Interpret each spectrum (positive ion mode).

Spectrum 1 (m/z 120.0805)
INTENSE (50-100%): 77.039 [C6H5+ (loss of C2H5N)]	103.054 [C8H7+ (loss of NH3)]
MODERATE (15-50%): 91.054 [C7H7+ (loss of CH3N)]	120.080 [precursor]
FAINT (0-15%): 80.049	93.070 [C7H9+ (loss of HCN)]
Identity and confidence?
Ion formula C8H10N+; adduct and structure open.

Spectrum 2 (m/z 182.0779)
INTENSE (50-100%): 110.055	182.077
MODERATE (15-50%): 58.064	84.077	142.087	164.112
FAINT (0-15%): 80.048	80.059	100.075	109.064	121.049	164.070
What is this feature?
Unknown.

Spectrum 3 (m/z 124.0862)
INTENSE (50-100%): 42.035 [C2H4N+ (loss of C4H6N2)]	83.061 [C4H7N2+ (loss of C2H3N)]	124.086 [precursor]
FAINT (0-15%): 43.038	66.034 [C4H4N+ (loss of C2H6N2)]	70.065	96.044	106.066	107.060 [C6H7N2+ (loss of NH3)]
Best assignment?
Ion formula C6H10N3+; adduct and structure open.

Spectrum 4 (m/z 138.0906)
INTENSE (50-100%): 138.092 [precursor]
MODERATE (15-50%): 121.088
FAINT (0-15%): 43.018 [C2H3O+ (loss of C6H9N)]	43.054 [C3H7+ (loss of C5H5NO)]	67.055 [C5H7+ (loss of C3H5NO)]	82.064 [C5H8N+ (loss of C3H4O)]	92.047	93.056	93.068	94.067	95.074	96.081	97.075	103.055 [C8H7+ (loss of H2O + NH3)]	106.064	109.088	110.096 [C7H12N+ (loss of CO)]	120.079 [C8H10N+ (loss of H2O)]
What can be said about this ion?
Ion formula C8H12NO+; adduct and structure open.
Ranked candidates for C8H12NO [M]+: 3-ethyl-1-hydroxy-5-methylpyridin-1-ium, CCc1cc(C)c[n+](O)c1 (0.05); 2-ethyl-1-hydroxy-5-methylpyridin-1-ium, CCc1ccc(C)c[n+]1O (0.04); CCc1ccc(C)[n+](O)c1 (in silico) (0.04); not listed (0.87)

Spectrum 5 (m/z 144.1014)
INTENSE (50-100%): 144.102 [precursor]
MODERATE (15-50%): 45.059	58.065 [C3H8N+ (loss of C4H6O2)]	84.080 [C5H10N+ (loss of C2H4O2)]	102.056 [C4H8NO2+ (loss of C3H6)]	115.055
FAINT (0-15%): 41.038 [C3H5+]	43.018 [C2H3O+]	60.083	70.064 [C4H8N+ (loss of C3H6O2)]	84.114	85.027 [C4H5O2+ (loss of C3H9N)]	98.096 [C6H12N+ (loss of CH2O2)]	102.083	117.940	118.063	127.054
Annotation?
Ion formula C7H14NO2+; adduct and structure open.

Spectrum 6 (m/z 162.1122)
INTENSE (50-100%): 43.019 [C2H3O+]	60.081 [C3H10N+]	85.029 [C4H5O2+ (loss of C3H11NO)]	103.039 [C4H7O3+ (loss of C3H9N)]	162.112 [precursor]
MODERATE (15-50%): 102.091 [C5H12NO+ (loss of C2H4O2)]
FAINT (0-15%): 41.039	45.058	57.034 [C3H5O+]	58.065	59.073
Annotation?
Ion formula C7H16NO3+; adduct and structure open. Likely class: Organonitrogen compounds.

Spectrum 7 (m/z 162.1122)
INTENSE (50-100%): 43.019 [C2H3O+]	60.081 [C3H10N+]	85.029 [C4H5O2+ (loss of C3H11NO)]	103.039 [C4H7O3+ (loss of C3H9N)]	162.112 [precursor]
MODERATE (15-50%): 102.091 [C5H12NO+ (loss of C2H4O2)]
FAINT (0-15%): 41.039 [C3H5+]	57.034 [C3H5O+]	58.066	59.074
What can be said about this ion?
Ion formula C7H16NO3+; adduct and structure open. Likely class: Organonitrogen compounds.

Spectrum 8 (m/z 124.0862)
INTENSE (50-100%): 42.035 [C2H4N+ (loss of C4H6N2)]	83.060 [C4H7N2+ (loss of C2H3N)]	124.087 [precursor]
FAINT (0-15%): 66.034 [C4H4N+ (loss of C2H6N2)]	69.043 [C3H5N2+ (loss of C3H5N)]	79.054	80.051 [C5H6N+ (loss of CH4N2)]	96.044	107.059 [C6H7N2+ (loss of NH3)]
Annotation?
Ion formula C6H10N3+; adduct and structure open.

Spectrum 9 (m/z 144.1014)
INTENSE (50-100%): 84.081 [C5H10N+ (loss of C2H4O2)]	85.028 [C4H5O2+ (loss of C3H9N)]	144.100 [precursor]
MODERATE (15-50%): 43.018 [C2H3O+]	46.066 [C2H8N+ (loss of C5H6O2)]	59.074	98.097 [C6H12N+ (loss of CH2O2)]
FAINT (0-15%): 41.038 [C3H5+]	43.039	43.054	58.066 [C3H8N+ (loss of C4H6O2)]	116.084	126.089
Which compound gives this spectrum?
Ion formula C7H14NO2+; adduct and structure open.

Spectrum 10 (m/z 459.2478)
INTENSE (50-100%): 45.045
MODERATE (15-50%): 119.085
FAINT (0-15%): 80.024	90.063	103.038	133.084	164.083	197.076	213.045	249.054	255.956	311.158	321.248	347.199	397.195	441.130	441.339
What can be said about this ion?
Unknown.

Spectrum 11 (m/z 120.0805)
INTENSE (50-100%): 103.054 [C8H7+ (loss of NH3)]
MODERATE (15-50%): 77.039 [C6H5+ (loss of C2H5N)]	120.081 [precursor]
FAINT (0-15%): 42.034	91.054 [C7H7+ (loss of CH3N)]	93.070 [C7H9+ (loss of HCN)]	118.064
What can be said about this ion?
Ion formula C8H10N+; adduct and structure open.

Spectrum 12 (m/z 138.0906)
INTENSE (50-100%): 121.089	138.090 [precursor]
MODERATE (15-50%): 79.055 [C6H7+ (loss of C2H5NO)]	94.066 [C6H8N+ (loss of C2H4O)]	110.098 [C7H12N+ (loss of CO)]
FAINT (0-15%): 41.038 [C3H5+ (loss of C5H7NO)]	92.048 [C6H6N+ (loss of C2H6O)]	93.055	95.050 [C6H7O+ (loss of C2H5N)]	95.072	96.079	109.060	118.064	120.041	120.079 [C8H10N+ (loss of H2O)]	123.065
What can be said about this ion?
Ion formula C8H12NO+; adduct and structure open.
Ranked candidates: 2,4,6-Trimethylpyridine 1-oxide, Cc1cc(C)[n+]([O-])c(C)c1 as [M+H]+ (0.08); 1-hydroxy-2,4,5-trimethylpyridin-1-ium, Cc1cc(C)[n+](O)cc1C as [M]+ (0.04); 1-hydroxy-2,3,6-trimethylpyridin-1-ium, Cc1ccc(C)[n+](O)c1C as [M]+ (0.04); not listed (0.84)

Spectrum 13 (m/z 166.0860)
INTENSE (50-100%): 120.080 [C8H10N+ (loss of CH2O2)]
MODERATE (15-50%): 103.054 [C8H7+ (loss of CH5NO2)]
FAINT (0-15%): 79.054 [C6H7+ (loss of C3H5NO2)]	91.055 [C7H7+ (loss of C2H5NO2)]	93.070 [C7H9+ (loss of C2H3NO2)]	121.089	125.072	131.051 [C9H7O+ (loss of H2O + NH3)]	151.062	166.085 [precursor]
Annotation?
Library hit: Phenylalanine; C9H11NO2; [M+H]+; NC(Cc1ccccc1)C(=O)O. (Organic acids and derivatives / Carboxylic acids and derivatives). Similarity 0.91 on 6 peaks.

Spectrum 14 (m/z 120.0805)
INTENSE (50-100%): 103.054 [C8H7+ (loss of NH3)]
MODERATE (15-50%): 77.039 [C6H5+ (loss of C2H5N)]	91.054 [C7H7+ (loss of CH3N)]	120.081 [precursor]
FAINT (0-15%): 93.071 [C7H9+ (loss of HCN)]	102.048	118.064
Which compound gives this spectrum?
Ion formula C8H10N+; adduct and structure open.

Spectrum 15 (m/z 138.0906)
INTENSE (50-100%): 138.091 [precursor]
MODERATE (15-50%): 121.088
FAINT (0-15%): 41.038 [C3H5+ (loss of C5H7NO)]	42.033 [C2H4N+ (loss of C6H8O)]	43.054 [C3H7+ (loss of C5H5NO)]	70.066	80.061	92.047	93.056	93.069 [C7H9+ (loss of CH3NO)]	94.064 [C6H8N+ (loss of C2H4O)]	95.072	106.065 [C7H8N+ (loss of CH4O)]	110.067	110.096 [C7H12N+ (loss of CO)]
What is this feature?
Ion formula C8H12NO+; adduct and structure open.
Ranked candidates for C8H12NO [M]+: 1-hydroxy-3,4,5-trimethylpyridin-1-ium, Cc1c[n+](O)cc(C)c1C (0.16); 1-hydroxy-2,3,6-trimethylpyridin-1-ium, Cc1ccc(C)[n+](O)c1C (0.14); 1-hydroxy-2,4,6-trimethylpyridin-1-ium, Cc1cc(C)[n+](O)c(C)c1 (0.09); 1-hydroxy-2,3,4-trimethylpyridin-1-ium, Cc1cc[n+](O)c(C)c1C (0.09); not listed (0.52)

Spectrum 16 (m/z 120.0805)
INTENSE (50-100%): 77.039 [C6H5+ (loss of C2H5N)]	103.054 [C8H7+ (loss of NH3)]
MODERATE (15-50%): 91.055 [C7H7+ (loss of CH3N)]	120.080 [precursor]
FAINT (0-15%): 42.035 [C2H4N+ (loss of C6H6)]	65.039 [C5H5+ (loss of C3H5N)]	79.054	93.069 [C7H9+ (loss of HCN)]	102.046	118.065
Best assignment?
Ion formula C8H10N+; adduct and structure open.

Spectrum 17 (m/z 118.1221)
INTENSE (50-100%): 44.050 [C2H6N+ (loss of C4H10O)]	58.066 [C3H8N+ (loss of C3H8O)]	59.073	72.081 [C4H10N+ (loss of C2H6O)]
MODERATE (15-50%): 45.034 [C2H5O+ (loss of C4H11N)]	74.097 [C4H12N+ (loss of C2H4O)]	100.112 [C6H14N+ (loss of H2O)]
FAINT (0-15%): 42.033	46.065 [C2H8N+ (loss of C4H8O)]	56.049 [C3H6N+ (loss of C3H10O)]	60.044	65.038	73.030	88.076	91.054	118.123 [precursor]
What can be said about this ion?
[M+H]+ of C6H15NO. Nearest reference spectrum N,N-Diethylethanolamine, CCN(CC)CCO; the fit is partial, so an isomer is as likely. Belongs to Organic nitrogen compounds > Organonitrogen compounds. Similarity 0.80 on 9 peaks.

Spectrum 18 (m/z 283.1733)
INTENSE (50-100%): 45.034 [C2H5O+]	89.059 [C4H9O2+ (piece *CCOCCO)]
MODERATE (15-50%): 109.100 [C8H13+]
FAINT (0-15%): 43.018 [C2H3O+]	55.029	95.087	123.062	133.087 [C6H13O3+ (piece *CCOCCOCCO)]	138.088	150.074	151.077 [C9H11O2+]	209.079	225.230
Annotation?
C12H26O7, seen as [M+H]+; assigned to Hexaethylene glycol, OCCOCCOCCOCCOCCOCCO. Likely class: Organooxygen compounds.
Ranked candidates for C12H26O7 [M+H]+: Hexaethylene glycol, OCCOCCOCCOCCOCCOCCO (0.91); not listed (0.09)

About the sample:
Organism or sample type: Homo sapiens
Mass spectrometer: 6545 Q-TOF LC/MS
Data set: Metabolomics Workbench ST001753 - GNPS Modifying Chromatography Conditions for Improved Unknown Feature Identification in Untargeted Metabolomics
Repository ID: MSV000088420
